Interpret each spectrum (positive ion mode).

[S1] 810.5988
<peak mz="810.6028" i="15"/> <C46H85NO8P+ (precursor)>
<peak mz="750.5250" i="7"/>
<peak mz="627.5261" i="6"/>
<peak mz="363.1696" i="5"/> <C20H28O4P+>
<peak mz="273.0809" i="6"/>
<peak mz="258.2780" i="5"/> <C16H36NO+>
<peak mz="185.0773" i="21"/>
<peak mz="184.0730" i="100"/>
<peak mz="150.0694" i="6"/>
<peak mz="148.0900" i="5"/>
<peak mz="146.9752" i="6"/>
<peak mz="143.0844" i="6"/> <C11H11+>
<peak mz="118.0649" i="6"/> <C8H8N+>
<peak mz="104.1053" i="10"/>
Call: Lipid: PC 38:4 (C46H84NO8P, [M+H]+). Observed at 10.7 min.

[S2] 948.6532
<peak mz="931.6219" i="13"/> <C52H87N2O12+ loss of NH3>
<peak mz="489.3030" i="7"/>
<peak mz="488.2997" i="35"/>
<peak mz="484.3403" i="7"/>
<peak mz="483.3424" i="16"/>
<peak mz="468.3215" i="10"/>
<peak mz="467.3198" i="45"/>
<peak mz="466.3177" i="100"/>
<peak mz="449.3038" i="14"/>
<peak mz="448.3094" i="18"/>
<peak mz="431.2997" i="11"/>
<peak mz="430.2969" i="36"/>
<peak mz="413.2903" i="13"/> <C23H41O6+>
<peak mz="412.2835" i="21"/> <C26H38NO3+>
Call: Composition C52H90N3O12+; not identified further. Another ion of the same compound would help confirm this. Estimated probability 0.94. Observed at 5.1 min.

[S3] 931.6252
<peak mz="931.6168" i="12"/> <C52H87N2O12+ (precursor)>
<peak mz="468.3268" i="11"/>
<peak mz="467.3207" i="32"/>
<peak mz="466.3159" i="100"/> <C26H44NO6+>
<peak mz="450.3206" i="10"/> <C26H44NO5+>
<peak mz="449.3069" i="30"/>
<peak mz="448.3039" i="60"/> <C26H42NO5+>
<peak mz="432.2927" i="9"/> <C22H42NO7+>
<peak mz="431.2996" i="18"/>
<peak mz="430.2944" i="81"/> <C26H40NO4+>
<peak mz="414.2915" i="7"/>
<peak mz="413.2895" i="27"/>
<peak mz="412.2864" i="68"/>
<peak mz="337.2520" i="10"/> <C24H33O+>
Call: Composition C52H87N2O12+; not identified further. Estimated probability 1.00. Observed at 5.1 min.

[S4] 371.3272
<peak mz="325.3285" i="9"/>
<peak mz="299.1641" i="10"/>
<peak mz="281.1420" i="8"/>
<peak mz="268.2637" i="100"/> <C17H34NO+>
<peak mz="224.0787" i="10"/>
<peak mz="124.1262" i="10"/>
<peak mz="117.0692" i="10"/> <C9H9+>
<peak mz="112.0860" i="8"/>
<peak mz="109.1041" i="18"/>
<peak mz="97.1019" i="10"/> <C7H13+>
<peak mz="95.0849" i="9"/> <C7H11+>
<peak mz="91.0503" i="10"/> <C2H7N2O2+>
<peak mz="85.0998" i="9"/> <C6H13+>
<peak mz="84.9623" i="9"/>
Call: Composition C21H43N2O3+; not identified further. Estimated probability 0.99. Observed at 6.1 min.

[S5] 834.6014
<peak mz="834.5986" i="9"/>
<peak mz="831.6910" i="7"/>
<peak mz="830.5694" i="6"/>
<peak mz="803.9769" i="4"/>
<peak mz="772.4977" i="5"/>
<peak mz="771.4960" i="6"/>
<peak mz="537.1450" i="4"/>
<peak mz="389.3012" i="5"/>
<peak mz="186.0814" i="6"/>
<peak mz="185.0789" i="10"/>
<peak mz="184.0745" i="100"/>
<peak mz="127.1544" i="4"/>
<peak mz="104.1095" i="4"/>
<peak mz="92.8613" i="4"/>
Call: phosphatidylcholine; PC 40:6; C48H84NO8P; [M+H]+. Observed at 9.7 min.

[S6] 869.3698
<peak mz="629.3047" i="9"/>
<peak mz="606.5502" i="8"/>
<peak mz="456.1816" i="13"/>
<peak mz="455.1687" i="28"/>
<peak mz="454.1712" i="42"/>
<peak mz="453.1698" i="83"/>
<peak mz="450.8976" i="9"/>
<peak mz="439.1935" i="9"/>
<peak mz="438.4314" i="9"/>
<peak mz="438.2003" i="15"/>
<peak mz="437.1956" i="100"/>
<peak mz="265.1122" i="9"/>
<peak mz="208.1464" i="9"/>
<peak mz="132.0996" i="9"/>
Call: Unknown. Observed at 5.7 min.

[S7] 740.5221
<peak mz="683.4825" i="12"/> <C38H70NO7P+•>
<peak mz="682.4814" i="11"/> <C38H69NO7P+ loss of C3H6O>
<peak mz="603.5348" i="17"/> <C39H71O4+>
<peak mz="600.5117" i="20"/> <C35H71NO4P+>
<peak mz="599.5049" i="100"/> <C39H67O4+>
<peak mz="558.4858" i="11"/> <C36H64NO3+>
<peak mz="382.3196" i="11"/> <C27H42O+•>
<peak mz="381.3000" i="17"/> <C23H41O4+>
<peak mz="379.2790" i="12"/>
<peak mz="314.2730" i="13"/>
<peak mz="313.2776" i="38"/> <C22H35N+•>
<peak mz="203.1803" i="13"/> <C15H23+>
<peak mz="185.0781" i="17"/>
<peak mz="184.0726" i="42"/>
Call: Composition C41H75NO8P+; not identified further. Likely class: Glycerophospholipids. Estimated probability 0.99. Observed at 9.1 min.

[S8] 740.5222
<peak mz="740.5150" i="23"/> <C41H75NO8P+ (precursor)>
<peak mz="604.5352" i="19"/>
<peak mz="603.5242" i="42"/>
<peak mz="601.5132" i="26"/>
<peak mz="600.5076" i="62"/> <C35H71NO4P+>
<peak mz="599.5030" i="100"/> <C39H67O4+>
<peak mz="314.2757" i="26"/>
<peak mz="313.2727" i="68"/> <C19H37O3+>
<peak mz="282.2748" i="19"/>
<peak mz="203.1814" i="28"/>
<peak mz="184.0740" i="75"/>
<peak mz="135.1163" i="23"/> <C10H15+>
<peak mz="121.0646" i="17"/> <C8H9O+>
<peak mz="91.0515" i="19"/>
Call: Composition C41H75NO8P+; not identified further. Likely class: Glycerophospholipids. Estimated probability 0.99. Observed at 9.6 min.

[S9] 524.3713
<peak mz="522.5978" i="100"/>
<peak mz="383.3493" i="53"/> <C24H47O3+>
<peak mz="352.3593" i="15"/> <C23H46NO+>
<peak mz="313.1313" i="19"/>
<peak mz="241.0305" i="16"/>
<peak mz="202.1496" i="15"/>
<peak mz="191.0490" i="18"/>
<peak mz="181.1517" i="15"/>
<peak mz="170.9999" i="14"/>
<peak mz="166.0478" i="16"/>
<peak mz="133.1064" i="15"/>
<peak mz="133.0858" i="16"/>
<peak mz="117.0884" i="15"/>
<peak mz="113.0624" i="16"/>
Call: lysophosphatidylethanolamine; LPE 21:0; C26H54NO7P; [M+H]+. Observed at 8.6 min.

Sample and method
Organism or sample type: Pseudomonas aeruginosa
Mass spectrometer: maXis
Strain: PACF08
Treatment: no bicarbonate (control)
Dataset: Bicarbonate and Pseudomonas 3D
